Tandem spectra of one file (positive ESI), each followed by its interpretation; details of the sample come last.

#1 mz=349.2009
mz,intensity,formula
189.0910,100,C12H13O2+
145.1012,73,
313.1791,73,C20H25O3+ (2 H2O lost)
146.1045,47,
143.0856,41,C11H11+
105.0699,41,C8H9+
267.1741,39,C19H23O+ (CH6O4 lost)
133.1012,38,C10H13+
131.0856,37,
95.0855,36,C7H11+
295.1687,35,C20H23O2+ (3 H2O lost)
81.0700,35,C6H9+
107.0855,34,C8H11+
93.0699,33,C7H9+
69.0702,32,C5H9+
285.1841,30,C19H25O2+ (CH2O2 + H2O lost)
91.0542,29,C7H7+
174.0994,29,
204.1509,29,C14H20O+•
119.0855,27,C9H11+
109.1012,27,C8H13+
173.0962,25,C12H13O+
149.0597,24,C9H9O2+
159.0806,23,C11H11O+
183.1171,23,C14H15+
239.1792,22,C18H23+
67.0545,22,C5H7+
161.0962,22,C11H13O+
117.0699,21,C9H9+
331.1906,20,C20H27O4+ (H2O lost)
177.0911,20,C11H13O2+
79.0544,19,C6H7+
157.1013,19,C12H13+
147.1170,18,C11H15+
159.1171,17,C12H15+
171.1167,17,C13H15+
Interpretation: Likely formula C20H28O5 ([M+H]+, ion C20H29O5+). Confidence 0.71. Observed at 267 s.

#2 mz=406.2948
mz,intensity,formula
83.0493,100,C5H7O+
185.1326,42,C14H17+
203.1432,35,C14H19O+
301.2154,27,C20H29O2+
145.1013,20,
283.2055,17,
143.0856,15,C11H11+
157.1013,15,C12H13+
173.0963,14,C12H13O+
109.1013,13,C8H13+
131.0856,12,
199.1479,11,C15H19+
173.1325,11,C13H17+
195.1170,11,C15H15+
171.1168,10,C13H15+
105.0700,9,C8H9+
255.2110,9,C19H27+
119.0857,9,C9H11+
95.0856,9,C7H11+
107.0854,9,C8H11+
125.0961,9,C8H13O+
159.1170,9,C12H15+
133.1012,8,C10H13+
69.0702,8,C5H9+
81.0701,8,C6H9+
209.1327,8,C16H17+
55.0547,7,C4H7+
93.0699,7,C7H9+
297.1852,7,
147.1169,6,C11H15+
183.1172,6,C14H15+
227.1432,6,
201.1274,6,C14H17O+
181.1010,6,C14H13+
175.1482,6,C13H19+
121.1013,5,C9H13+
Interpretation: Likely formula C24H36O4 ([M+NH4]+, ion C24H40NO4+). Confidence 0.99. Observed at 260 s.

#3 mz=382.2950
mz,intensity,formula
109.1012,100,C8H13+
81.0700,97,C6H9+
95.0855,59,C7H11+
107.0855,54,C8H11+
121.1011,48,C9H13+
159.1169,44,C12H15+
119.0856,42,C9H11+
213.1638,41,
269.2260,40,C20H29+
145.1012,39,
147.1169,35,C11H15+
105.0699,33,C8H9+
173.1325,32,C13H17+
93.0699,31,C7H9+
161.1325,30,C12H17+
157.1013,27,C12H13+
341.2090,26,
69.0702,25,C5H9+
133.1012,24,C10H13+
171.1169,22,C13H15+
135.1168,21,C10H15+
149.1325,20,C11H17+
187.1482,19,C14H19+
67.0546,19,C5H7+
323.1977,18,
123.1168,18,C9H15+
287.2363,17,C20H31O+ (C2H9NO3 lost)
131.0856,17,
199.1483,17,C15H19+
185.1325,15,C14H17+
175.1482,13,C13H19+
189.1637,12,C14H21+
201.1639,11,C15H21+
227.1792,11,
229.1951,10,
163.1118,9,C11H15O+
Interpretation: Likely formula C22H36O4 ([M+NH4]+, ion C22H40NO4+). Confidence 0.93. Observed at 263 s.

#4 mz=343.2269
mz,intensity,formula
189.0910,100,C12H13O2+
143.0856,54,C11H11+
204.1509,51,C14H20O+•
267.1742,48,C19H23O+ (C3H8O2 lost)
145.1012,37,
163.0755,36,C10H11O2+
105.0699,35,C8H9+
81.0700,35,C6H9+
131.0856,34,
95.0855,33,C7H11+
69.0702,33,C5H9+
295.1686,32,C20H23O2+ (C2H8O lost)
189.1272,32,C13H17O+
161.0962,32,C11H13O+
133.1012,31,C10H13+
93.0699,29,C7H9+
109.1012,28,C8H13+
107.0855,28,C8H11+
119.0856,26,C9H11+
171.0805,24,C12H11O+
313.1791,24,C20H25O3+ (C2H6 lost)
183.1169,24,C14H15+
91.0542,19,C7H7+
239.1794,19,C18H23+
123.0805,18,C8H11O+
169.1012,17,C13H13+
137.0962,17,C9H13O+
159.0806,16,C11H11O+
157.1012,16,C12H13+
79.0544,15,C6H7+
171.1167,15,C13H15+
121.1012,15,C9H13+
67.0546,14,C5H7+
159.1169,14,C12H15+
199.1116,14,C14H15O+
147.1169,14,C11H15+
Interpretation: Composition C22H31O3+; not identified further. Confidence 0.97. Observed at 259 s.
Candidates for C22H30O3 [M+H]+, with the chance of each: CC(C=O)C1CCC2C3CC(=O)C4=CC(=O)CCC4(C)C3CCC12C 0.05 | CC(CO)C1CCC2C3C=CC4=CC(=O)C5OC5C4(C)C3CCC12C 0.05 | none of these 0.90

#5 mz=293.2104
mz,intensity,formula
137.0962,100,C9H13O+
261.1848,39,C17H25O2+ (CH4O lost)
293.2108,34,precursor
149.0962,11,C10H13O+
233.1901,9,C16H25O+ (C2H4O2 lost)
95.0856,8,C7H11+
71.0494,8,C4H7O+
135.0805,6,C9H11O+
151.1118,6,C10H15O+
133.1012,6,C10H13+
107.0856,6,C8H11+
93.0699,5,C7H9+
81.0700,5,C6H9+
119.0856,4,C9H11+
109.1012,4,C8H13+
163.1117,4,C11H15O+
121.1012,4,C9H13+
138.0995,4,
105.0700,4,
243.1743,4,
147.1169,3,
159.1169,3,
262.1879,3,
145.1012,3,
69.0338,3,
Interpretation: Composition C18H29O3+; not identified further. Confidence 1.00. Observed at 265 s.

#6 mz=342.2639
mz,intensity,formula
81.0700,100,C6H9+
69.0702,75,C5H9+
133.1012,65,C10H13+
119.0855,64,C9H11+
93.0699,63,C7H9+
95.0855,63,C7H11+
67.0545,61,C5H7+
135.1168,60,C10H15+
275.2001,53,C18H27O2+ (CH9NO2 lost)
147.1168,52,C11H15+
105.0699,52,C8H9+
107.0855,51,C8H11+
121.1012,47,C9H13+
91.0542,38,C7H7+
145.1012,38,
109.1012,37,C8H13+
79.0544,36,C6H7+
159.1170,36,C12H15+
97.0648,35,C6H9O+
131.0855,35,
181.1222,34,C11H17O2+
173.1323,26,C13H17+
149.1326,25,C11H17+
149.0961,24,C10H13O+
95.0492,24,C6H7O+
55.0547,23,C4H7+
83.0856,23,C6H11+
163.1118,22,C11H15O+
123.0805,21,C8H11O+
161.1324,20,C12H17+
157.1014,20,C12H13+
117.0697,20,C9H9+
137.0960,19,C9H13O+
195.1373,16,C12H19O2+
123.1168,15,C9H15+
177.1275,15,C12H17O+
Interpretation: Likely formula C19H32O4 ([M+NH4]+, ion C19H36NO4+). Confidence 0.98. Observed at 262 s.

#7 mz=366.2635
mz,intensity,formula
131.0856,100,
91.0543,100,C7H7+
119.0856,93,C9H11+
117.0699,92,C9H9+
93.0699,82,C7H9+
81.0700,75,C6H9+
79.0544,67,C6H7+
105.0699,67,C8H9+
133.1012,60,C10H13+
129.0699,56,C10H9+
147.0804,56,C10H11O+
67.0546,53,C5H7+
157.1013,52,C12H13+
145.1013,49,
143.0856,47,C11H11+
121.1012,47,C9H13+
107.0856,47,C8H11+
69.0702,45,C5H9+
183.1168,45,C14H15+
161.0963,43,C11H13O+
159.1168,41,C12H15+
95.0855,39,C7H11+
169.1012,39,C13H13+
155.0856,35,C12H11+
171.1167,33,C13H15+
141.0699,31,C11H9+
149.0963,29,C10H13O+
135.0804,29,C9H11O+
109.1012,28,C8H13+
147.1170,26,C11H15+
201.1273,24,C14H17O+
197.1326,24,C15H17+
173.1325,23,C13H17+
97.0648,22,C6H9O+
137.0963,21,C9H13O+
185.1326,20,C14H17+
Interpretation: Likely formula C21H32O4 ([M+NH4]+, ion C21H36NO4+). Confidence 0.99. Observed at 264 s.

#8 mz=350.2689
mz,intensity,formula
301.2156,100,C20H29O2+ (CH7NO lost)
201.1638,61,C15H21+
145.1013,56,
257.2263,50,C19H29+ (C2H7NO3 lost)
109.1012,46,C8H13+
95.0855,44,C7H11+
69.0702,42,C5H9+
187.1482,39,C14H19+
255.2106,37,C19H27+ (C2H9NO3 lost)
191.1068,37,C12H15O2+
131.0855,35,
245.1536,33,
199.1481,33,
233.1536,32,C15H21O2+
105.0699,32,C8H9+
175.1483,31,C13H19+
119.0856,29,C9H11+
159.1169,26,C12H15+
81.0700,26,C6H9+
147.1170,23,C11H15+
189.1638,22,C14H21+
133.1012,22,C10H13+
107.0855,22,C8H11+
121.1012,20,C9H13+
93.0699,20,C7H9+
273.2210,19,C19H29O+ (C2H7NO2 lost)
189.0911,18,C12H13O2+
173.1329,16,C13H17+
161.1327,16,C12H17+
67.0546,15,C5H7+
91.0542,14,C7H7+
283.2048,13,C20H27O+ (CH9NO2 lost)
135.1169,13,C10H15+
143.0858,12,C11H11+
302.2191,12,
157.1013,12,C12H13+
Interpretation: Likely formula C21H32O3 ([M+NH4]+, ion C21H36NO3+). Confidence 0.96. Observed at 270 s.

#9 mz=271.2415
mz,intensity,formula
271.2417,100,precursor
215.1796,26,C16H23+ (C4H8 lost)
95.0855,23,C7H11+
109.1012,21,C8H13+
159.1169,21,C12H15+
119.0855,19,C9H11+
121.1011,19,C9H13+
107.0855,19,C8H11+
145.1012,16,
201.1638,16,C15H21+ (C5H10 lost)
81.0700,16,C6H9+
147.1168,15,C11H15+
161.1325,15,C12H17+
149.1325,15,C11H17+
187.1481,14,C14H19+ (C6H12 lost)
175.1482,13,C13H19+ (C7H12 lost)
173.1326,12,C13H17+ (C7H14 lost)
163.1481,12,C12H19+
123.1168,12,C9H15+
105.0699,11,C8H9+
133.1012,11,C10H13+
135.1168,11,C10H15+
69.0702,10,C5H9+
93.0699,10,C7H9+
189.1638,8,C14H21+ (C6H10 lost)
131.0855,7,
83.0856,7,C6H11+
229.1951,6,C17H25+ (C3H6 lost)
177.1638,6,C13H21+ (C7H10 lost)
67.0545,4,C5H7+
55.0547,3,C4H7+
137.1326,3,C10H17+
57.0703,3,C4H9+
97.1012,3,C7H13+
243.2105,2,C18H27+ (C2H4 lost)
203.1793,2,C15H23+ (C5H8 lost)
Interpretation: Composition C20H31+; not identified further. Confidence 1.00. Observed at 269 s.

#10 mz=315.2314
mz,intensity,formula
99.0804,100,C6H11O+
145.1012,99,
69.0702,74,C5H9+
105.0699,74,C8H9+
173.0961,67,C12H13O+
81.0700,59,C6H9+
133.0648,58,C9H9O+
143.0856,56,C11H11+
131.0856,56,
95.0855,51,C7H11+
157.1013,49,C12H13+
93.0699,47,C7H9+
119.0856,46,C9H11+
107.0855,41,C8H11+
315.2318,40,precursor
185.1325,39,C14H17+
283.2052,37,C20H27O+ (CH4O lost)
121.1012,37,C9H13+
171.1167,36,C13H15+
147.0805,34,C10H11O+
199.1481,34,C15H19+
205.1589,34,C14H21O+
159.1169,34,C12H15+
133.1011,32,C10H13+
297.1850,31,
147.1168,30,C11H15+
109.1012,30,C8H13+
195.1169,29,
209.1325,29,
155.0855,27,C12H11+
123.0804,25,C8H11O+
91.0542,25,C7H7+
183.1169,25,C14H15+
129.0698,25,C10H9+
169.1011,24,C13H13+
227.1434,23,C16H19O+ (C5H12O lost)
Interpretation: Composition C21H31O2+; not identified further. Confidence 1.00. Observed at 261 s.

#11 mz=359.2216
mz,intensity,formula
95.0855,100,C7H11+
145.1012,99,
105.0699,89,C8H9+
107.0855,80,C8H11+
131.0855,78,
81.0700,75,C6H9+
157.1013,70,C12H13+
119.0855,69,C9H11+
109.1012,67,C8H13+
253.1949,66,C19H25+
93.0699,63,C7H9+
197.1324,63,C15H17+
143.0856,59,C11H11+
69.0702,56,C5H9+
133.1011,52,C10H13+
83.0493,52,C5H7O+
159.1169,51,C12H15+
281.1896,50,C20H25O+ (C2H6O3 lost)
183.1170,50,C14H15+
169.1012,50,C13H13+
91.0542,48,C7H7+
155.0856,45,C12H11+
121.1012,43,C9H13+
171.1168,43,C13H15+
67.0546,41,C5H7+
211.1481,38,C16H19+
147.1168,37,C11H15+
185.1326,36,C14H17+
299.2000,31,C20H27O2+ (C2H4O2 lost)
117.0699,29,C9H9+
129.0699,29,C10H9+
79.0544,29,C6H7+
173.0962,27,C12H13O+
175.1117,22,C12H15O+
207.1169,22,
173.1326,21,C13H17+
Interpretation: Composition C22H31O4+; not identified further. Confidence 1.00. Observed at 269 s.

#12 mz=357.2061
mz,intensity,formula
145.1012,100,
173.0961,79,C12H13O+
297.1840,19,C20H25O2+ (C2H4O2 lost)
143.0856,17,C11H11+
117.0699,12,C9H9+
105.0699,10,C8H9+
125.0961,10,C8H13O+
279.1740,10,C20H23O+ (C2H6O3 lost)
155.0855,10,C12H11+
357.2025,9,precursor
131.0855,9,
123.0805,8,C8H11O+
81.0700,6,C6H9+
195.1168,5,C15H15+
95.0855,5,C7H11+
298.1816,5,
146.1046,5,
133.1010,5,C10H13+
109.1011,5,C8H13+
251.1793,5,C19H23+
91.0543,5,C7H7+
181.1013,5,C14H13+
269.1896,5,C19H25O+ (C3H4O3 lost)
137.0962,4,C9H13O+
183.1170,4,C14H15+
119.0857,4,C9H11+
157.1009,4,C12H13+
107.0856,4,C8H11+
161.0959,4,C11H13O+
174.0993,4,
69.0702,4,
93.0698,4,
315.1929,4,
121.1011,3,
209.1326,3,
67.0545,3,
Interpretation: Composition C22H29O4+; not identified further. Confidence 1.00. Observed at 256 s.

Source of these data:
Source given for the study: environmental samples
Mass spectrometer: Q Exactive
Preparation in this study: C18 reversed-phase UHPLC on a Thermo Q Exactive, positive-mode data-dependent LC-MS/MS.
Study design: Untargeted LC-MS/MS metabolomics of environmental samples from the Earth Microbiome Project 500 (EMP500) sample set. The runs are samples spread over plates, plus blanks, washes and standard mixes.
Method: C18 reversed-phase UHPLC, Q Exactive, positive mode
Data set: EMP 500 Metabolomics
